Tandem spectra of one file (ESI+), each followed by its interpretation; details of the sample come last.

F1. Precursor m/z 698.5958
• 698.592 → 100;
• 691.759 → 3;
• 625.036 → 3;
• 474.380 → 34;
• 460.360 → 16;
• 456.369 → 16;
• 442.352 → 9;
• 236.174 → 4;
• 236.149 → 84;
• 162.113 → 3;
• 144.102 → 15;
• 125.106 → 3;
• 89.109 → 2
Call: DGTS 31:0, C41H79NO7, [M+H]+; DGTS or DGTA betaine lipid by its class-specific fragments. Elutes at 9.8 min.
Assigned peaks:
  698.592 = C41H80NO7+ (precursor)
  474.380 = C26H52NO6+
  456.369 = C26H50NO5+
  442.352 = C25H48NO5+
  236.149 = C10H22NO5+
  144.102 = C7H14NO2+

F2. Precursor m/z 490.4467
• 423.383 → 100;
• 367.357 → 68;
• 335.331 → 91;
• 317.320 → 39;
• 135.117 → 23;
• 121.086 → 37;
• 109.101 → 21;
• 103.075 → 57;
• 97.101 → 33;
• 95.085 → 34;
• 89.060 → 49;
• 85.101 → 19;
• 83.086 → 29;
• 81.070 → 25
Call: Ion C28H60NO5+, likely [M+NH4]+ of C28H56O5; structure open. (p = 0.99). Elutes at 9.6 min.
Assigned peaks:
  423.383 = C27H51O3+ (loss of CH9NO2)
  135.117 = C10H15+
  121.086 = C5H13O3+
  109.101 = C8H13+
  103.075 = C5H11O2+
  97.101 = C7H13+
  95.085 = C7H11+
  85.101 = C6H13+
  83.086 = C6H11+
  81.070 = C6H9+

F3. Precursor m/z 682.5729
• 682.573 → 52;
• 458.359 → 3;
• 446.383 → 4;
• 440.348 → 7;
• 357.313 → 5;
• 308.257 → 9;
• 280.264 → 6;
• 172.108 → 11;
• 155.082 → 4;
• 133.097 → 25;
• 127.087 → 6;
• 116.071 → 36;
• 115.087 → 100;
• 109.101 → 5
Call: Ion C39H76N3O6+, likely [M+H]+ of C39H75N3O6; structure open. Likely class: Carboxylic acids and derivatives. (p = 0.91). Elutes at 10.3 min.
Assigned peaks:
  682.573 = C39H76N3O6+ (precursor)
  440.348 = C24H46N3O4+
  357.313 = C20H41N2O3+
  280.264 = C18H34NO+
  172.108 = C7H14N3O2+
  133.097 = C5H13N2O2+
  127.087 = C6H11N2O+
  116.071 = C5H10NO2+
  115.087 = C5H11N2O+
  109.101 = C8H13+
Chance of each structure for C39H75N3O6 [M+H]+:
  CC(C)CCCCCCCCCCCC(=O)OC(CCCCCCCCCCCC(C)C)CC(=O)NCC(=O)NC(CCCN)C(=O)O (in silico) 0.21
  none of these 0.79

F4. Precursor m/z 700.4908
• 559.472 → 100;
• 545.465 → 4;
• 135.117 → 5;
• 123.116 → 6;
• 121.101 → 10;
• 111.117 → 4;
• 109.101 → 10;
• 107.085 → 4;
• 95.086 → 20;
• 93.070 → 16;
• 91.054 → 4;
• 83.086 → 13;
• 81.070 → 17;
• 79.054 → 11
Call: Level 3: PE 33:3 | C38H70NO8P | [M+H]+. Elutes at 9.7 min.
Assigned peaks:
  559.472 = C36H63O4+
  135.117 = C10H15+
  123.116 = C9H15+
  121.101 = C9H13+
  109.101 = C8H13+
  107.085 = C8H11+
  95.086 = C7H11+
  93.070 = C7H9+
  91.054 = C7H7+
  83.086 = C6H11+
  81.070 = C6H9+
  79.054 = C6H7+

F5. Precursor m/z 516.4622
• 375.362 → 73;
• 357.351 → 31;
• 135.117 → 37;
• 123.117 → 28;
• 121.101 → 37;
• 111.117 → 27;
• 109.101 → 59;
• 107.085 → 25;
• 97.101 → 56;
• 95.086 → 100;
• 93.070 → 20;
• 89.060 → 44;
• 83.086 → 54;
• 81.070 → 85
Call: Ion C30H62NO5+, likely [M+NH4]+ of C30H58O5; structure open. (p = 0.98). Elutes at 9.6 min.
Assigned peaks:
  135.117 = C10H15+
  123.117 = C9H15+
  121.101 = C9H13+
  111.117 = C8H15+
  109.101 = C8H13+
  107.085 = C8H11+
  97.101 = C7H13+
  95.086 = C7H11+
  93.070 = C7H9+
  83.086 = C6H11+
  81.070 = C6H9+

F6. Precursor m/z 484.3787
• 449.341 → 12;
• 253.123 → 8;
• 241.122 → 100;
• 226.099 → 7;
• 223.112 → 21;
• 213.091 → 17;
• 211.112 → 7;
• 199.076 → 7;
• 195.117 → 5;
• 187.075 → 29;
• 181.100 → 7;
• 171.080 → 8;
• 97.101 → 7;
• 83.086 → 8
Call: Composition C31H50NO3+; not identified further. Likely class: Prenol lipids. (p = 0.98). Elutes at 9.8 min.
Assigned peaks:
  449.341 = C31H45O2+ (loss of H2O + NH3)
  253.123 = C17H17O2+
  241.122 = C16H17O2+
  223.112 = C16H15O+
  213.091 = C14H13O2+
  211.112 = C15H15O+
  199.076 = C13H11O2+
  195.117 = C15H15+
  187.075 = C12H11O2+
  181.100 = C14H13+
  171.080 = C12H11O+
  97.101 = C7H13+
  83.086 = C6H11+

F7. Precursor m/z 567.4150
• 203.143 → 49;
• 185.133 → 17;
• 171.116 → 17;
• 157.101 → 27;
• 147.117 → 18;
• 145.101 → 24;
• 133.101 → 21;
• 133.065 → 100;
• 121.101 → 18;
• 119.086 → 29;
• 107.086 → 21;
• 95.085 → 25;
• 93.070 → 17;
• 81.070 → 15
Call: C38H56NaO2+ fits the precursor and fragments; [M+Na]+ of C38H56O2. Structure not assigned. Elutes at 9.6 min.
Assigned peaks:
  203.143 = C14H19O+
  185.133 = C14H17+
  171.116 = C13H15+
  157.101 = C12H13+
  147.117 = C11H15+
  145.101 = C11H13+
  133.101 = C10H13+
  133.065 = C9H9O+
  121.101 = C9H13+
  119.086 = C9H11+
  107.086 = C8H11+
  95.085 = C7H11+
  93.070 = C7H9+
  81.070 = C6H9+

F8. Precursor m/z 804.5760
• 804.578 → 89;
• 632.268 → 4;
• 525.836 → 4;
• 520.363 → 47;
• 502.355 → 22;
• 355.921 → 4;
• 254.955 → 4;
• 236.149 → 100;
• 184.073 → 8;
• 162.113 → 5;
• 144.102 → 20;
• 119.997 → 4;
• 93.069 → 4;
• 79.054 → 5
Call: DGTS or DGTA betaine lipid; DGTS 40:10; C50H77NO7; [M+H]+. Elutes at 9.5 min.
Assigned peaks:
  804.578 = C50H78NO7+ (precursor)
  520.363 = C30H50NO6+
  502.355 = C30H48NO5+
  236.149 = C10H22NO5+
  162.113 = C7H16NO3+
  144.102 = C7H14NO2+
  93.069 = C7H9+
  79.054 = C6H7+

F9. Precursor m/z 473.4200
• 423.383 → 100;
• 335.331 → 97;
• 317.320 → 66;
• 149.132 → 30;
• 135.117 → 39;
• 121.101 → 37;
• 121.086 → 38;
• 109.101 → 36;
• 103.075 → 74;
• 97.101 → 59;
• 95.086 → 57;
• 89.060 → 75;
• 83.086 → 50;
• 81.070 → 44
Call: Composition C28H57O5+; not identified further. Another ion of the same compound would help confirm this. (p = 0.96). Elutes at 9.6 min.
Assigned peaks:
  423.383 = C27H51O3+ (loss of CH6O2)
  149.132 = C11H17+
  135.117 = C10H15+
  121.101 = C9H13+
  121.086 = C5H13O3+
  109.101 = C8H13+
  103.075 = C5H11O2+
  97.101 = C7H13+
  95.086 = C7H11+
  83.086 = C6H11+
  81.070 = C6H9+

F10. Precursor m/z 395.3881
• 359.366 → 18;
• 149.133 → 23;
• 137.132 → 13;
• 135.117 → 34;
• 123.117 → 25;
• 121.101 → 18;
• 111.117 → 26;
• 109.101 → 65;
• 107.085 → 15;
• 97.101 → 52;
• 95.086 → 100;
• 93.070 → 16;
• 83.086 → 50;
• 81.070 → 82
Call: Composition C26H51O2+; not identified further. (p = 1.00). Elutes at 9.9 min.
Assigned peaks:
  359.366 = C26H47+ (loss of 2 H2O)
  149.133 = C11H17+
  137.132 = C10H17+
  135.117 = C10H15+
  123.117 = C9H15+
  121.101 = C9H13+
  111.117 = C8H15+
  109.101 = C8H13+
  107.085 = C8H11+
  97.101 = C7H13+
  95.086 = C7H11+
  93.070 = C7H9+
  83.086 = C6H11+
  81.070 = C6H9+

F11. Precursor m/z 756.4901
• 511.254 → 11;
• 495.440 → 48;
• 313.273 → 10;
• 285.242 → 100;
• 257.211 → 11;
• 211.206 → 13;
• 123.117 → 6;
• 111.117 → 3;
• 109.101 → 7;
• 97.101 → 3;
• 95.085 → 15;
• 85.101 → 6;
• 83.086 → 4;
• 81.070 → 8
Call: [M+NH4]+ of SQDG 14:0_14:0, C37H70O12S (rule-based lipid annotation). Branching and the place of the chain on the backbone are not determined. Elutes at 9.7 min.
Assigned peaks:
  495.440 = C31H59O4+
  313.273 = C19H37O3+
  285.242 = C17H33O3+
  257.211 = C15H29O3+
  211.206 = C14H27O+
  123.117 = C9H15+
  109.101 = C8H13+
  95.085 = C7H11+
  85.101 = C6H13+
  83.086 = C6H11+
  81.070 = C6H9+

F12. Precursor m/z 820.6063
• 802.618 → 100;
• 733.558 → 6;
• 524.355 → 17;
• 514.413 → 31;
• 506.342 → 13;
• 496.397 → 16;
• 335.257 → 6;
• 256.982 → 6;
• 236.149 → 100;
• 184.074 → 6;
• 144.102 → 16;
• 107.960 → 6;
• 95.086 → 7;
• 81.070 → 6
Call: Level 3: DGTS 41:9 | C51H81NO7 | [M+H]+. Elutes at 9.8 min.
Assigned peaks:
  514.413 = C29H56NO6+
  506.342 = C33H46O4+•
  496.397 = C29H54NO5+
  335.257 = C21H35O3+
  236.149 = C10H22NO5+
  144.102 = C7H14NO2+
  95.086 = C7H11+
  81.070 = C6H9+

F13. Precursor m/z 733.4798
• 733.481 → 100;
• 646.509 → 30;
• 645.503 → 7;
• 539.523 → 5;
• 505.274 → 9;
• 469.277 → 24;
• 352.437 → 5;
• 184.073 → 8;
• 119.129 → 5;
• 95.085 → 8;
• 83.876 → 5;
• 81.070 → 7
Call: Composition C40H71NaO8P+; not identified further. Another ion of the same compound would help confirm this. (p = 0.97). Elutes at 9.7 min.
Assigned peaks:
  733.481 = C40H71NaO8P+ (precursor)
  184.073 = C9H12O4+•
  95.085 = C7H11+
  81.070 = C6H9+

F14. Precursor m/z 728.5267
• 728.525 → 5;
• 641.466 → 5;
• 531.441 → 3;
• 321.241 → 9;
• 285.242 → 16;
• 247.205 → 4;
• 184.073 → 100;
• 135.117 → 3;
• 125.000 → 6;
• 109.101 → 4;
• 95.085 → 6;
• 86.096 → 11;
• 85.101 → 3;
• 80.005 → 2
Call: Level 3: PC 32:3 | C40H74NO8P | [M+H]+. Elutes at 9.7 min.
Assigned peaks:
  728.525 = C40H75NO8P+ (precursor)
  321.241 = C20H33O3+
  285.242 = C17H33O3+
  184.073 = C5H15NO4P+
  125.000 = C2H6O4P+
  95.085 = C7H11+
  86.096 = C5H12N+

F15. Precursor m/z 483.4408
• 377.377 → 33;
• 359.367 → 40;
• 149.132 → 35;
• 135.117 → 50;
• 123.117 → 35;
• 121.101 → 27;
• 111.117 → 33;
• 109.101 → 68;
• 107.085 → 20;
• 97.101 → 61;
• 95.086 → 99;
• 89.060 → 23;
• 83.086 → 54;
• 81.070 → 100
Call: Ion C30H59O4+, likely [M+H]+ of C30H58O4; structure open. (p = 0.87). Elutes at 10.3 min.
Assigned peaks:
  377.377 = C26H49O+
  149.132 = C11H17+
  135.117 = C10H15+
  123.117 = C9H15+
  121.101 = C9H13+
  111.117 = C8H15+
  109.101 = C8H13+
  107.085 = C8H11+
  97.101 = C7H13+
  95.086 = C7H11+
  83.086 = C6H11+
  81.070 = C6H9+

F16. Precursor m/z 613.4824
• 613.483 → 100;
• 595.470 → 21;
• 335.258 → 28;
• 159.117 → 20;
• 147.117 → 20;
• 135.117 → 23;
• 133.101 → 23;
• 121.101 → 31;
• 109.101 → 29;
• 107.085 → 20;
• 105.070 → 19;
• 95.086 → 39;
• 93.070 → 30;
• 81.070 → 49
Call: Ion C39H65O5+, likely [M+H]+ of C39H64O5; structure open. Likely class: Glycerolipids. (p = 0.96). Elutes at 9.8 min.
Assigned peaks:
  613.483 = C39H65O5+ (precursor)
  595.470 = C39H63O4+ (loss of H2O)
  335.258 = C21H35O3+
  159.117 = C12H15+
  147.117 = C11H15+
  135.117 = C10H15+
  133.101 = C10H13+
  121.101 = C9H13+
  109.101 = C8H13+
  107.085 = C8H11+
  105.070 = C8H9+
  95.086 = C7H11+
  93.070 = C7H9+
  81.070 = C6H9+

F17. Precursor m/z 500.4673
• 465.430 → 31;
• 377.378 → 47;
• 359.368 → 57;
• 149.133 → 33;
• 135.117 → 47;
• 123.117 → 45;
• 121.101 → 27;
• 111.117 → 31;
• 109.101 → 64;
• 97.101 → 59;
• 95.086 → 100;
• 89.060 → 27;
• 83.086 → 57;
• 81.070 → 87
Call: Ion C30H62NO4+, likely [M+NH4]+ of C30H58O4; structure open. (p = 0.99). Elutes at 10.1 min.
Assigned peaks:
  465.430 = C30H57O3+ (loss of H2O + NH3)
  149.133 = C11H17+
  135.117 = C10H15+
  123.117 = C9H15+
  121.101 = C9H13+
  111.117 = C8H15+
  109.101 = C8H13+
  97.101 = C7H13+
  95.086 = C7H11+
  83.086 = C6H11+
  81.070 = C6H9+

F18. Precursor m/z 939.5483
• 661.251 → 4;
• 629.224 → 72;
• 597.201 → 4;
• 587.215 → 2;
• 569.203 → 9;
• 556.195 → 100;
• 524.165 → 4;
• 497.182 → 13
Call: No confident match or formula. Elutes at 9.6 min.

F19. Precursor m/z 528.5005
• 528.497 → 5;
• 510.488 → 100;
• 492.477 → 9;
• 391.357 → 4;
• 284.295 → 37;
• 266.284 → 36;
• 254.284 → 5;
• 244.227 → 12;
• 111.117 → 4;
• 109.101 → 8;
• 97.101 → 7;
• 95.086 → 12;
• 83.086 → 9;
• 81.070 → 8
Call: Ion C32H66NO4+, likely [M+H]+ of C32H65NO4; structure open. (p = 1.00). Elutes at 10.3 min.
Assigned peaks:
  528.497 = C32H66NO4+ (precursor)
  510.488 = C32H64NO3+ (loss of H2O)
  492.477 = C32H62NO2+ (loss of 2 H2O)
  284.295 = C18H38NO+
  266.284 = C18H36N+
  254.284 = C17H36N+
  244.227 = C14H30NO2+
  111.117 = C8H15+
  109.101 = C8H13+
  97.101 = C7H13+
  95.086 = C7H11+
  83.086 = C6H11+
  81.070 = C6H9+

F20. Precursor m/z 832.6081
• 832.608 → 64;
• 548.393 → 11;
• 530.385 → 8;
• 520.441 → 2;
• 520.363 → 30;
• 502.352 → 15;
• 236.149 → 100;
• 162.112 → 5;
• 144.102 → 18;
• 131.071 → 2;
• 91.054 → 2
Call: DGTS 42:10, C52H81NO7, [M+H]+; DGTS or DGTA betaine lipid by its class-specific fragments. Elutes at 10.2 min.
Assigned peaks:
  832.608 = C52H82NO7+ (precursor)
  548.393 = C32H54NO6+
  530.385 = C32H52NO5+
  520.363 = C30H50NO6+
  502.352 = C30H48NO5+
  236.149 = C10H22NO5+
  162.112 = C7H16NO3+
  144.102 = C7H14NO2+

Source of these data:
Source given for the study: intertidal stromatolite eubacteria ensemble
Instrument: Q Exactive
Preparation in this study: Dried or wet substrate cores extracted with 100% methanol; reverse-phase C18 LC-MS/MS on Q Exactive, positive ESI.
Setting: Lower of pool
Time: day 1
Extract: methanol (100%)
Core depth: bottom
Material: stromatolite substrate core
Method: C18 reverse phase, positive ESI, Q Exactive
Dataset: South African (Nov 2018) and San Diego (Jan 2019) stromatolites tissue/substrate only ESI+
